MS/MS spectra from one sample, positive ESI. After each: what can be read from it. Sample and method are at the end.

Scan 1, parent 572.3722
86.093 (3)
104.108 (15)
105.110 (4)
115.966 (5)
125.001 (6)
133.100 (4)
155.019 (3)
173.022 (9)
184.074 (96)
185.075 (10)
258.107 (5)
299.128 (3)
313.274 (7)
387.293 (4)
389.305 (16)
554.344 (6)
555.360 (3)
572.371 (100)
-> Lipid: LPC 22:4 (C30H54NO7P, [M+H]+). Double-bond position and branching are not determined. Eluted at 4.8 min.
Peak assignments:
- 572.371 precursor
- 389.305 C25H41O3+
- 313.274 C19H37O3+
- 184.074 C5H15NO4P+
- 125.001 C2H6O4P+

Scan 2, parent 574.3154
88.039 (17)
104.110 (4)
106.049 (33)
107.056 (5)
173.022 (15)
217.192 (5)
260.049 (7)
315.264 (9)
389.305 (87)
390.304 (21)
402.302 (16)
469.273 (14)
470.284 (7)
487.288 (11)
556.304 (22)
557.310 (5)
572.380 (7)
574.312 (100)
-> Lipid LPS 22:4 (C28H48NO9P, [M+H]+); chains and positions are not fixed. Estimated probability 0.92. Eluted at 4.9 min.
Peak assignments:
- 574.312 precursor
- 556.304 C28H47NO8P+
- 469.273 C25H42O6P+
- 402.302 C25H40NO3+
- 389.305 C25H41O3+
- 173.022 C3H10O6P+
- 106.049 C3H8NO3+
- 88.039 C3H6NO2+

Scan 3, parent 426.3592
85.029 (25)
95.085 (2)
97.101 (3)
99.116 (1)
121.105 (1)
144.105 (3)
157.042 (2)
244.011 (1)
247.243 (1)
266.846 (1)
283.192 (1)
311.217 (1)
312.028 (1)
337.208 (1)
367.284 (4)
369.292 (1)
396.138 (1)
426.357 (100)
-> Ion formula C25H48NO4+; adduct and structure open. Class: Fatty Acyls. Estimated probability 0.99. Eluted at 5.0 min.
Peak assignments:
- 426.357 precursor
- 367.284 C22H39O4+
- 247.243 C18H31+
- 99.116 C7H15+
- 97.101 C7H13+
- 95.085 C7H11+
- 85.029 C4H5O2+

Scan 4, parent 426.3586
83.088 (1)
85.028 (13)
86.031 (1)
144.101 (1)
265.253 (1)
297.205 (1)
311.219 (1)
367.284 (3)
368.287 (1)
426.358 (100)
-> Ion formula C25H48NO4+; adduct and structure open. Class: Fatty Acyls. Estimated probability 1.00. Eluted at 5.0 min.
Peak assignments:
- 426.358 precursor
- 367.284 C22H39O4+
- 265.253 C18H33O+
- 85.028 C4H5O2+

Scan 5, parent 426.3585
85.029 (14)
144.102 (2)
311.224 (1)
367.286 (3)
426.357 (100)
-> Ion formula C25H48NO4+; adduct and structure open. Class: Fatty Acyls. Estimated probability 1.00. Eluted at 5.1 min.
Peak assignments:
- 426.357 precursor
- 367.286 C22H39O4+
- 144.102 C7H14NO2+
- 85.029 C4H5O2+

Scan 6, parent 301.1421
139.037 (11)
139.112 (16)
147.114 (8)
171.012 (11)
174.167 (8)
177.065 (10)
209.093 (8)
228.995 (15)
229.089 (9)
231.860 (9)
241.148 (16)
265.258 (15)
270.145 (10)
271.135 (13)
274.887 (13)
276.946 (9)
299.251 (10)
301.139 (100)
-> Unknown. Eluted at 5.1 min.

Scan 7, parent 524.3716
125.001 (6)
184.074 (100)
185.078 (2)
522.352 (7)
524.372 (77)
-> Ion formula C26H55NO7P+; adduct and structure open. Class: Glycerophospholipids. Estimated probability 1.00. Eluted at 5.2 min.
Peak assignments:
- 524.372 precursor
- 184.074 C5H15NO4P+
- 125.001 C2H6O4P+

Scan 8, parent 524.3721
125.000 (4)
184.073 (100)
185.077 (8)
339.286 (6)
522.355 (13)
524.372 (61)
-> Ion formula C26H55NO7P+; adduct and structure open. Class: Glycerophospholipids. Estimated probability 1.00. Eluted at 5.2 min.
Peak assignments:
- 524.372 precursor
- 184.073 C5H15NO4P+
- 125.000 C2H6O4P+

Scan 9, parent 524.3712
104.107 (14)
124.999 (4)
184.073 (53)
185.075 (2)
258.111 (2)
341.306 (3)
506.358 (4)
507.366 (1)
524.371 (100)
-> LPC 18:0, C26H54NO7P, [M+H]+; lysophosphatidylcholine by its class-specific fragments. The spectrum gives chain length, not branching or attachment site. Eluted at 5.3 min.
Peak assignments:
- 524.371 precursor
- 341.306 C21H41O3+
- 184.073 C5H15NO4P+
- 124.999 C2H6O4P+
- 104.107 C5H14NO+

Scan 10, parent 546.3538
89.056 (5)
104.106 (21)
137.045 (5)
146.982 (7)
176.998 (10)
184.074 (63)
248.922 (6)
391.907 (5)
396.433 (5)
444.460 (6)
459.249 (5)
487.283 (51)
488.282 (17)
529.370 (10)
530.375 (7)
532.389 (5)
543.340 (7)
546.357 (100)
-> Ion formula C26H54NNaO7P+; adduct and structure open. Class: Glycerophospholipids. Estimated probability 0.97. Eluted at 5.4 min.
Peak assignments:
- 546.357 precursor
- 487.283 C23H45NaO7P+
- 459.249 C21H41NaO7P+
- 146.982 C2H5NaO4P+

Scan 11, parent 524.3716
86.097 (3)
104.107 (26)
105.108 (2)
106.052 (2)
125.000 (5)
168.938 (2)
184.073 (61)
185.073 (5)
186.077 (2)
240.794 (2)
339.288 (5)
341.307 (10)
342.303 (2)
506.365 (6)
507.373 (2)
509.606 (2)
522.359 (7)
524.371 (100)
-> Level 3: LPC 18:0 | C26H54NO7P | [M+H]+. The spectrum gives chain length, not branching or attachment site. Eluted at 5.4 min.
Peak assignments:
- 524.371 precursor
- 341.307 C21H41O3+
- 184.073 C5H15NO4P+
- 125.000 C2H6O4P+
- 104.107 C5H14NO+
- 86.097 C5H12N+

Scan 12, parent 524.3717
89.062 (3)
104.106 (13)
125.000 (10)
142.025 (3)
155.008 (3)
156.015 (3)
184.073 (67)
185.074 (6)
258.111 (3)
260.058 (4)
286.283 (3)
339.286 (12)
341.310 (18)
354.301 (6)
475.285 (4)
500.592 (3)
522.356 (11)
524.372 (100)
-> Lipid: LPC 18:0 (C26H54NO7P, [M+H]+). Eluted at 5.4 min.
Peak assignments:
- 524.372 precursor
- 354.301 C21H40NO3+
- 341.310 C24H39N+•
- 258.111 C8H21NO6P+
- 184.073 C5H15NO4P+
- 125.000 C2H6O4P+

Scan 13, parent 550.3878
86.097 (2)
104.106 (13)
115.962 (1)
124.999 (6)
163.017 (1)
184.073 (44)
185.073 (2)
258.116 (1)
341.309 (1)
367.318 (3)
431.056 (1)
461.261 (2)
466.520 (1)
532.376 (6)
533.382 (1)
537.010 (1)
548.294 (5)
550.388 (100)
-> Fragments are those of a lysophosphatidylcholine. Mass fits LPC 20:1, C28H56NO7P, as [M+H]+. Double-bond position and branching are not determined. Eluted at 5.6 min.
Peak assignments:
- 550.388 precursor
- 532.376 C28H55NO6P+
- 184.073 C5H15NO4P+
- 124.999 C2H6O4P+
- 104.106 C5H14NO+

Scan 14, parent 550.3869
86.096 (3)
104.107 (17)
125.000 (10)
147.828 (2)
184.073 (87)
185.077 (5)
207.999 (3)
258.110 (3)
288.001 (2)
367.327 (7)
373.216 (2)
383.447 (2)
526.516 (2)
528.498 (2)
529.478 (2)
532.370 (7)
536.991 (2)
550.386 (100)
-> Level 3: LPC 20:1 | C28H56NO7P | [M+H]+. Eluted at 5.6 min.
Peak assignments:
- 550.386 precursor
- 184.073 C5H15NO4P+
- 125.000 C2H6O4P+
- 104.107 C5H14NO+

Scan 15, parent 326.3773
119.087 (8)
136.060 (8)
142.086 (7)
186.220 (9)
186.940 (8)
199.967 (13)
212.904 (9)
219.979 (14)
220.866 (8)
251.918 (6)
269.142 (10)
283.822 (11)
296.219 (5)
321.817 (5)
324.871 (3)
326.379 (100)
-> No annotation. Eluted at 5.8 min.

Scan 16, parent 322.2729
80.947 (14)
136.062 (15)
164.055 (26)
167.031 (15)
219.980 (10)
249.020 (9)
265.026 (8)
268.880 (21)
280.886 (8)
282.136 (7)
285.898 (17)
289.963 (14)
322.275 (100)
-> Unassigned. Eluted at 5.9 min.

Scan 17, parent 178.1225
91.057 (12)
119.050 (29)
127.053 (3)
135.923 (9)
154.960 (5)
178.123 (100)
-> Ion formula C11H16NO+; adduct and structure open. Estimated probability 0.99. Eluted at 6.2 min.
Peak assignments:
- 178.123 precursor
- 119.050 C8H7O+

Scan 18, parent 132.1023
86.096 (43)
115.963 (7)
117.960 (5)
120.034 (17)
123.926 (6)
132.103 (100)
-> C6H14NO2+; most likely C6H13NO2 as [M+H]+. No structure assigned. Class: Carboxylic acids and derivatives. Estimated probability 0.94. Eluted at 6.5 min.
Ranked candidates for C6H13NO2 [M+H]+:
- Isoleucine, CCC(C)C(N)C(=O)O 0.27
- Leucine, CC(C)CC(N)C(=O)O 0.05
- other 0.68
Peak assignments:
- 132.103 precursor
- 86.096 C5H12N+

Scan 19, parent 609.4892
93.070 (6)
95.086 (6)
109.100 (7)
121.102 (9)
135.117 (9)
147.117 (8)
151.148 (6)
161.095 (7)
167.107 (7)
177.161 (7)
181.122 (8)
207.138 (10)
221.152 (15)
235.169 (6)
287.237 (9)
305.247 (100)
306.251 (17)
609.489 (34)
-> Ion formula C40H65O4+; adduct and structure open. Class: Fatty Acyls. Estimated probability 1.00. Eluted at 7.0 min.
Peak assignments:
- 609.489 precursor
- 305.247 C20H33O2+
- 287.237 C20H31O+
- 235.169 C15H23O2+
- 207.138 C13H19O2+
- 181.122 C11H17O2+
- 167.107 C10H15O2+
- 161.095 C11H13O+
- 151.148 C11H19+
- 147.117 C11H15+
- 135.117 C10H15+
- 121.102 C9H13+
- 95.086 C7H11+
- 93.070 C7H9+

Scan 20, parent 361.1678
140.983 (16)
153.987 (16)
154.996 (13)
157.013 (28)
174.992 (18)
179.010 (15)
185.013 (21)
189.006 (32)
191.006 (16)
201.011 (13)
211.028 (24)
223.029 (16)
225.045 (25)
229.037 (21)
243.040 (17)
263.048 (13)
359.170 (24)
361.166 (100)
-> Unassigned. Eluted at 7.0 min.

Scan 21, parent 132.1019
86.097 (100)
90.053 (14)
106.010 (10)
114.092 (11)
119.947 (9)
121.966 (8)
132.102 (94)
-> C6H14NO2+; most likely C6H13NO2 as [M+H]+. No structure assigned. Estimated probability 0.99. Eluted at 7.1 min.
Ranked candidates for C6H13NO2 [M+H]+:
- Isoleucine, CCC(C)C(N)C(=O)O 0.15
- Leucine, CC(C)CC(N)C(=O)O 0.03
- other 0.82
Peak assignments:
- 132.102 precursor
- 114.092 C6H12NO+
- 86.097 C5H12N+

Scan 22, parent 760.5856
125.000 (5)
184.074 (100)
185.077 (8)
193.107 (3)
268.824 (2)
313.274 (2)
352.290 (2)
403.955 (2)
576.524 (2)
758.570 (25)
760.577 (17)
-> Fragments are those of a phosphatidylcholine. Mass fits PC 34:1, C42H82NO8P, as [M+H]+. Eluted at 7.3 min.
Peak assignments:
- 184.074 C5H15NO4P+
- 125.000 C2H6O4P+

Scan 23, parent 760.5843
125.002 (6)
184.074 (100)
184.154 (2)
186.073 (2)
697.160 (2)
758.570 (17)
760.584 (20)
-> Lipid: PC 34:1 (C42H82NO8P, [M+H]+). Eluted at 7.4 min.
Peak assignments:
- 760.584 precursor
- 184.074 C5H15NO4P+

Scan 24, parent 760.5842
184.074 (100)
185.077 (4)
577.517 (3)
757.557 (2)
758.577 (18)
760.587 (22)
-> [M+H]+ of PC 34:1, C42H82NO8P (rule-based lipid annotation). Eluted at 7.5 min.
Peak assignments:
- 760.587 precursor
- 184.074 C5H15NO4P+

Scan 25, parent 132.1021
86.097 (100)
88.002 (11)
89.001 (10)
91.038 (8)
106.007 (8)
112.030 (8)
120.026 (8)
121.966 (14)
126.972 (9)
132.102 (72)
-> C6H14NO2+; most likely C6H13NO2 as [M+H]+. No structure assigned. Class: Carboxylic acids and derivatives. Estimated probability 0.99. Eluted at 7.6 min.
Ranked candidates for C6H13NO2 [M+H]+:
- Isoleucine, CCC(C)C(N)C(=O)O 0.16
- Leucine, CC(C)CC(N)C(=O)O 0.05
- other 0.79
Peak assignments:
- 132.102 precursor
- 86.097 C5H12N+

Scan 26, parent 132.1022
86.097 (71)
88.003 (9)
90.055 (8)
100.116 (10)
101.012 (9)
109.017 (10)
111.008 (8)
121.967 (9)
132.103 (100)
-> C6H14NO2+; most likely C6H13NO2 as [M+H]+. No structure assigned. Class: Carboxylic acids and derivatives. Estimated probability 0.99. Eluted at 7.7 min.
Ranked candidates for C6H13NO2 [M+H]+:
- Isoleucine, CCC(C)C(N)C(=O)O 0.18
- Leucine, CC(C)CC(N)C(=O)O 0.06
- 2-(propylamino)propanoic acid, CCCNC(C)C(=O)O 0.03
- other 0.73
Peak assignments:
- 132.103 precursor
- 90.055 C3H8NO2+
- 86.097 C5H12N+

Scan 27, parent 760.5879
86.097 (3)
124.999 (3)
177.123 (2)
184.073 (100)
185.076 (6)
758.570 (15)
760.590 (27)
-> phosphatidylcholine; PC 34:1; C42H82NO8P; [M+H]+. Sum composition; the individual chains are not resolved. Eluted at 7.7 min.
Peak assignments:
- 760.590 precursor
- 184.073 C5H15NO4P+

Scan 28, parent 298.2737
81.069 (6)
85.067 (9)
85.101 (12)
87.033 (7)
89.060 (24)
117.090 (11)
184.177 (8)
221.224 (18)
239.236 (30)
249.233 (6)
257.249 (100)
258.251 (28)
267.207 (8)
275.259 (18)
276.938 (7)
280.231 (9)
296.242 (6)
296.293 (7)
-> Ion formula C18H36NO2+; adduct and structure open. Estimated probability 0.99. Eluted at 7.8 min.
Peak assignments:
- 257.249 C16H33O2+
- 85.101 C6H13+
- 81.069 C6H9+

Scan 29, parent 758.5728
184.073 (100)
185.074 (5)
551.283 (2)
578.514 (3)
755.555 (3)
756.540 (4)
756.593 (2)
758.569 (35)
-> [M+H]+ of PC 34:2, C42H80NO8P (rule-based lipid annotation). Eluted at 7.8 min.
Peak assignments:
- 758.569 precursor
- 184.073 C5H15NO4P+

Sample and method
Organism: Mus musculus
Instrument: maXis
Study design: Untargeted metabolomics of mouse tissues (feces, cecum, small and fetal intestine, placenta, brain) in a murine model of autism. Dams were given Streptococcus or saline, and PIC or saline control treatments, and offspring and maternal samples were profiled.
Study: CalTech murine model autism study
Accession: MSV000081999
